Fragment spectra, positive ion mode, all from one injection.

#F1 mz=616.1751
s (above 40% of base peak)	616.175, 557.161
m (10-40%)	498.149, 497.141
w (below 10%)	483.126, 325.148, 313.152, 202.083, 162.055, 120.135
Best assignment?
Not annotated. RT = 360 s

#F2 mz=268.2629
s (above 40% of base peak)	268.263 [C17H34NO+ (precursor)]
m (10-40%)	238.252 [C16H32N+ (CH2O lost)], 56.050 [C3H6N+], 55.054 [C4H7+]
w (below 10%)	250.253 [C17H32N+ (H2O lost)], 83.085 [C6H11+], 81.070 [C6H9+], 69.070 [C5H9+], 67.054 [C5H7+], 57.070 [C4H9+]
Which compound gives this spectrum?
The ion is C17H34NO+. Confidence 1.00. RT = 380 s

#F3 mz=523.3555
s (above 40% of base peak)	478.297 [C27H44NO4S+ (C2H7N lost)], 460.287 [C27H42NO3S+ (C2H9NO lost)], 75.026 [C3H7S+]
m (10-40%)	372.260, 351.231 [C16H35N2O4S+], 333.223, 209.132, 92.053 [C3H10NS+]
w (below 10%)	93.070 [C7H9+], 91.061
What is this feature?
The ion is C29H51N2O4S+. Another ion of the same compound would help confirm this. Confidence 0.94. RT = 352 s

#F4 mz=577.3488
s (above 40% of base peak)	577.348 [C34H50NaO6+ (precursor)]
m (10-40%)	109.101 [C8H13+], 95.085 [C7H11+], 81.070 [C6H9+], 67.054 [C5H7+]
w (below 10%)	327.025, 97.065 [C6H9O+], 93.069 [C7H9+], 83.085 [C6H11+], 79.054 [C6H7+]
Annotation?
The ion is C34H50NaO6+. Another ion of the same compound would help confirm this. Confidence 0.91. RT = 541 s

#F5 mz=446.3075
s (above 40% of base peak)	428.297 [C27H42NOS+ (H2O lost)], 75.026 [C3H7S+]
m (10-40%)	446.307 [C27H44NO2S+ (precursor)], 337.251 [C24H33O+], 319.242 [C24H31+], 209.132 [C16H17+], 92.053 [C3H10NS+]
w (below 10%)	213.163 [C16H21+], 174.094 [C8H16NOS+], 157.101 [C12H13+]
Best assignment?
Level 3: related to the [M+H-2H2O]+ ion of Met-bMCA, CSCCC(NC(=O)CCC(C)C1CCC2C3C(O)C(O)C4CC(O)CCC4(C)C3CCC12C)C(=O)O, with -C2H2O2 (-58.0055 Da). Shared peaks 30, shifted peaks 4. Ion formula C27H44NO2S+. The link is tentative. RT = 372 s

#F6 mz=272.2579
s (above 40% of base peak)	254.247 [C16H32NO+ (H2O lost)]
m (10-40%)	224.237 [C15H30N+ (CH4O2 lost)], 81.070 [C6H9+], 69.070 [C5H9+], 56.050 [C3H6N+], 55.054 [C4H7+]
w (below 10%)	231.250, 67.054 [C5H7+], 58.065, 57.070 [C4H9+]
Best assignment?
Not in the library, but it fragments like SPB 17:1;O2 offset by -14.0157 = -CH2. (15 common, 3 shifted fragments) So [M+H]+ of C16H33NO2. Reads as one CH2 fewer (demethylated form or lower homolog). The link is tentative. RT = 365 s

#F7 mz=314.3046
s (above 40% of base peak)	314.305 [C19H40NO2+ (precursor)]
m (10-40%)	296.293 [C19H38NO+ (H2O lost)], 284.294 [C18H38NO+ (CH2O lost)], 72.081 [C4H10N+], 60.044 [C2H6NO+], 57.070 [C4H9+], 56.050 [C3H6N+]
w (below 10%)	268.299 [C18H38N+ (CH2O2 lost)], 81.070 [C6H9+], 69.070 [C5H9+]
Identity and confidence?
The ion is C19H40NO2+. Confidence 1.00. RT = 416 s.
Chance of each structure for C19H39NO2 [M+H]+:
2-amino-1-hydroxynonadecan-3-one, CCCCCCCCCCCCCCCCC(=O)C(N)CO (10%)
other (90%)

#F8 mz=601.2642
s (above 40% of base peak)	299.138 [C17H19N2O3+]
m (10-40%)	303.134 [C16H19N2O4+], 225.101 [C14H13N2O+]
w (below 10%)	301.117 [C16H17N2O4+], 300.145, 285.122 [C16H17N2O3+], 271.144 [C16H19N2O2+], 243.113 [C14H15N2O2+], 240.124, 211.123 [C14H15N2+]
Best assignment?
The ion is C33H37N4O7+. Class: Tetrapyrroles and derivatives. Confidence 0.95. RT = 346 s

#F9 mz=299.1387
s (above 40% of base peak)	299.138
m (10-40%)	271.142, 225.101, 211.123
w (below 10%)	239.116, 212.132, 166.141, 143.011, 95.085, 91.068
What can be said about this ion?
Not annotated. RT = 346 s

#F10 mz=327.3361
s (above 40% of base peak)	327.336 [C20H43N2O+ (precursor)], 310.309 [C20H40NO+ (NH3 lost)], 72.081 [C4H10N+]
m (10-40%)	98.984, 95.085 [C7H11+], 81.070 [C6H9+], 57.070 [C4H9+]
w (below 10%)	109.101 [C8H13+], 71.085 [C5H11+], 67.054 [C5H7+]
Annotation?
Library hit: palmitoylputrescine; C20H42N2O; [M+H]+; CCCCCCCCCCCCCCCC(=O)NCCCCN. The spectrum does not place double bonds or branches. RT = 407 s

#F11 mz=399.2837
s (above 40% of base peak)	145.061 [C5H9N2O3+], 116.034 [C4H6NO3+]
m (10-40%)	399.284 [C21H39N2O5+ (precursor)], 381.274 [C21H37N2O4+ (H2O lost)], 70.029 [C3H4NO+]
w (below 10%)	187.071 [C7H11N2O4+], 91.061, 83.085, 69.070 [C5H9+], 55.054 [C4H7+]
Identity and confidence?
The ion is C21H39N2O5+. Class: Carboxylic acids and derivatives. Confidence 0.92. RT = 433 s

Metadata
Source: Mus musculus
Acquired on: Q Exactive
This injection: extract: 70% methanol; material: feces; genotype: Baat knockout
Title: BAAT knockout mouse metabolome
MassIVE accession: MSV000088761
